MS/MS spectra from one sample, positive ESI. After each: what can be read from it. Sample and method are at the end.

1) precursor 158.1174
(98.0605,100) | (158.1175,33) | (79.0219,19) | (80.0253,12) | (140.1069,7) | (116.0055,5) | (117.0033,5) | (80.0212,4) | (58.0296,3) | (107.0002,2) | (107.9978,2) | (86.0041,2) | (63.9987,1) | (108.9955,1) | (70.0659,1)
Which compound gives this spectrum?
Likely formula C8H15NO2 ([M+H]+, ion C8H16NO2+). Observed at 0.7 min.
Fragment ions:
- 80.0253 = C5H4O+•
- 98.0605 = C5H8NO+ (C3H8O lost)
- 140.1069 = C8H14NO+ (H2O lost)
- 158.1175 = precursor

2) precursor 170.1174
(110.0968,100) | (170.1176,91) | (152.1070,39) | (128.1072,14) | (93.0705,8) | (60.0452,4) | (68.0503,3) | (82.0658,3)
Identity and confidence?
Likely formula C9H15NO2 ([M+H]+, ion C9H16NO2+). Observed at 0.8 min.
Fragment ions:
- 93.0705 = C7H9+ (C2H7NO2 lost)
- 110.0968 = C7H12N+ (C2H4O2 lost)
- 128.1072 = C7H14NO+ (C2H2O lost)
- 152.1070 = C9H14NO+ (H2O lost)
- 170.1176 = precursor
Ranked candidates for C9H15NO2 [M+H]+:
- 0.48 aceclidine, CC(=O)OC1CN2CCC1CC2
- 0.52 other

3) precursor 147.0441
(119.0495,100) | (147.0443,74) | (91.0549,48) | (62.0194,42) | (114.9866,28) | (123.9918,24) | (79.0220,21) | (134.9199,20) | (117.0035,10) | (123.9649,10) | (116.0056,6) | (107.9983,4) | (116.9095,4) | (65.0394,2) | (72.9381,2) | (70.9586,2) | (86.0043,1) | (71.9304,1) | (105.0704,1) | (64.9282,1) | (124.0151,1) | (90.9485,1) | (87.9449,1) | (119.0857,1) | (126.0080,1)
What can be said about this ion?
Ion formula C9H7O2+; adduct and structure open. Observed at 1.4 min.
Fragment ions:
- 91.0549 = C7H7+ (C2O2 lost)
- 119.0495 = C8H7O+ (CO lost)
- 147.0443 = precursor

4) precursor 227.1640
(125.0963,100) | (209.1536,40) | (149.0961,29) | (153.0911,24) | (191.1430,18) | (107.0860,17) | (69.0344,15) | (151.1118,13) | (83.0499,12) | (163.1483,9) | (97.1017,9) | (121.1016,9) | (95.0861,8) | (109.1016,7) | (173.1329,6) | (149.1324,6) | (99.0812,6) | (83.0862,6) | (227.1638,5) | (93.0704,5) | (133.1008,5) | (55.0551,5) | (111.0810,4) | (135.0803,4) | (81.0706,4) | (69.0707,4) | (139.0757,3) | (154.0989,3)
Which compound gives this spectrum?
Likely formula C13H22O3 ([M+H]+, ion C13H23O3+). Observed at 1.4 min.
Fragment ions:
- 55.0551 = C4H7+
- 69.0344 = C4H5O+
- 81.0706 = C6H9+
- 83.0499 = C5H7O+
- 83.0862 = C6H11+
- 93.0704 = C7H9+
- 95.0861 = C7H11+
- 97.1017 = C7H13+
- 99.0812 = C6H11O+
- 107.0860 = C8H11+
- 109.1016 = C8H13+
- 111.0810 = C7H11O+
- 125.0963 = C8H13O+
- 133.1008 = C10H13+ (C3H10O3 lost)
- 149.0961 = C10H13O+ (C3H10O2 lost)
- 149.1324 = C11H17+ (C2H6O3 lost)
- 151.1118 = C10H15O+ (C3H8O2 lost)
- 153.0911 = C9H13O2+ (C4H10O lost)
- 163.1483 = C12H19+ (CH2O2 + H2O lost)
- 173.1329 = C13H17+ (3 H2O lost)
- 191.1430 = C13H19O+ (2 H2O lost)
- 209.1536 = C13H21O2+ (H2O lost)
- 227.1638 = precursor

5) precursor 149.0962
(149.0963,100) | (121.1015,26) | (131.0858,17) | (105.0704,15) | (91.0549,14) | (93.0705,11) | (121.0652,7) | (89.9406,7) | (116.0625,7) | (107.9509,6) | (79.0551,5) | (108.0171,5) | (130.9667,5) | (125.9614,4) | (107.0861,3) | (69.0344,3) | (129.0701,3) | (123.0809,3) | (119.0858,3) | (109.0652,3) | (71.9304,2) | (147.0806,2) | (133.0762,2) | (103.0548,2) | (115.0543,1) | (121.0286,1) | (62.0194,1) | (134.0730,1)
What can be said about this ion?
Ion formula C10H13O+; adduct and structure open. Observed at 1.5 min.
Fragment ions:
- 69.0344 = C4H5O+ (C6H8 lost)
- 79.0551 = C6H7+ (C4H6O lost)
- 91.0549 = C7H7+ (C3H6O lost)
- 93.0705 = C7H9+ (C3H4O lost)
- 103.0548 = C8H7+ (C2H6O lost)
- 105.0704 = C8H9+ (C2H4O lost)
- 107.0861 = C8H11+ (C2H2O lost)
- 109.0652 = C7H9O+ (C3H4 lost)
- 115.0543 = C9H7+ (CH6O lost)
- 116.0625 = C9H8+•
- 119.0858 = C9H11+ (CH2O lost)
- 121.0652 = C8H9O+ (C2H4 lost)
- 123.0809 = C8H11O+ (C2H2 lost)
- 131.0858 = C10H11+ (H2O lost)
- 149.0963 = precursor

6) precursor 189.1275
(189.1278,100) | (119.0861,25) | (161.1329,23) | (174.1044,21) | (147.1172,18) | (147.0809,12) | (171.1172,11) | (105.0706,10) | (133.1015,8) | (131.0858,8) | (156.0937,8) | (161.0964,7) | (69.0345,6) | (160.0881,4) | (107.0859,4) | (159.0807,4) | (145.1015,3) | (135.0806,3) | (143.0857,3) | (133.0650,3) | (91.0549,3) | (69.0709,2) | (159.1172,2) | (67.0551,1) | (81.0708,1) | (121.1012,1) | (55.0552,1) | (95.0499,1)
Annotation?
Ion formula C13H17O+; adduct and structure open. Observed at 1.5 min.
Fragment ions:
- 55.0552 = C4H7+
- 67.0551 = C5H7+
- 69.0345 = C4H5O+
- 69.0709 = C5H9+
- 81.0708 = C6H9+
- 91.0549 = C7H7+ (C6H10O lost)
- 105.0706 = C8H9+ (C5H8O lost)
- 107.0859 = C8H11+ (C5H6O lost)
- 119.0861 = C9H11+ (C4H6O lost)
- 131.0858 = C10H11+ (C3H6O lost)
- 133.0650 = C9H9O+ (C4H8 lost)
- 133.1015 = C10H13+ (C3H4O lost)
- 135.0806 = C9H11O+ (C4H6 lost)
- 143.0857 = C11H11+ (C2H6O lost)
- 145.1015 = C11H13+ (C2H4O lost)
- 147.0809 = C10H11O+ (C3H6 lost)
- 147.1172 = C11H15+ (C2H2O lost)
- 156.0937 = C12H12+•
- 159.0807 = C11H11O+ (C2H6 lost)
- 159.1172 = C12H15+ (CH2O lost)
- 160.0881 = C11H12O+•
- 161.0964 = C11H13O+ (C2H4 lost)
- 161.1329 = C12H17+ (CO lost)
- 171.1172 = C13H15+ (H2O lost)
- 174.1044 = C12H14O+•
- 189.1278 = precursor

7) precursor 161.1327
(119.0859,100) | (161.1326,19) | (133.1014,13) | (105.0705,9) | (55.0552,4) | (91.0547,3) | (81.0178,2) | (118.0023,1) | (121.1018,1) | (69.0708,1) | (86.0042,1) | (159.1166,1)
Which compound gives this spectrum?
Ion formula C12H17+; adduct and structure open. Co-elutes with scan 6, which gives this ion as a fragment: possibly formed in the source. Observed at 1.5 min.
Fragment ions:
- 55.0552 = C4H7+
- 105.0705 = C8H9+ (C4H8 lost)
- 119.0859 = C9H11+ (C3H6 lost)
- 133.1014 = C10H13+ (C2H4 lost)
- 161.1326 = precursor

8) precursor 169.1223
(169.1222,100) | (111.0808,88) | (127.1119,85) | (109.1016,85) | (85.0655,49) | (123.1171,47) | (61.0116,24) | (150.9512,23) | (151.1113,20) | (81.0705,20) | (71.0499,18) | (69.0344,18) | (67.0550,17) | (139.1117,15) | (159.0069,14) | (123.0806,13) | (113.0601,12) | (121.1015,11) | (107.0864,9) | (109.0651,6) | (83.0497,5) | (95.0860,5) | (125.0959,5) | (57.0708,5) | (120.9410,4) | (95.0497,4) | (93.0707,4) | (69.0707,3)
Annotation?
Ion formula C10H17O2+; adduct and structure open. Observed at 1.6 min.
Fragment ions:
- 57.0708 = C4H9+
- 67.0550 = C5H7+
- 69.0344 = C4H5O+
- 71.0499 = C4H7O+ (C6H10O lost)
- 81.0705 = C6H9+ (C4H8O2 lost)
- 83.0497 = C5H7O+ (C5H10O lost)
- 85.0655 = C5H9O+ (C5H8O lost)
- 93.0707 = C7H9+ (C3H8O2 lost)
- 95.0497 = C6H7O+ (C4H10O lost)
- 95.0860 = C7H11+ (C3H6O2 lost)
- 107.0864 = C8H11+ (C2H6O2 lost)
- 109.0651 = C7H9O+ (C3H8O lost)
- 109.1016 = C8H13+ (C2H4O2 lost)
- 111.0808 = C7H11O+ (C3H6O lost)
- 113.0601 = C6H9O2+ (C4H8 lost)
- 123.0806 = C8H11O+ (C2H6O lost)
- 123.1171 = C9H15+ (CH2O2 lost)
- 125.0959 = C8H13O+ (C2H4O lost)
- 127.1119 = C8H15O+ (C2H2O lost)
- 139.1117 = C9H15O+ (CH2O lost)
- 169.1222 = precursor

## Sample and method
Organism: Bruguiera cylindrica
Mass spectrometer: Q Exactive
Run details: material: leaves; extract: ethyl acetate (100%); method: Q Exactive, reverse phase C18, ESI positive
Study: sdiv ecometabolomics toydataset
Tags: ecometabolomics
Repository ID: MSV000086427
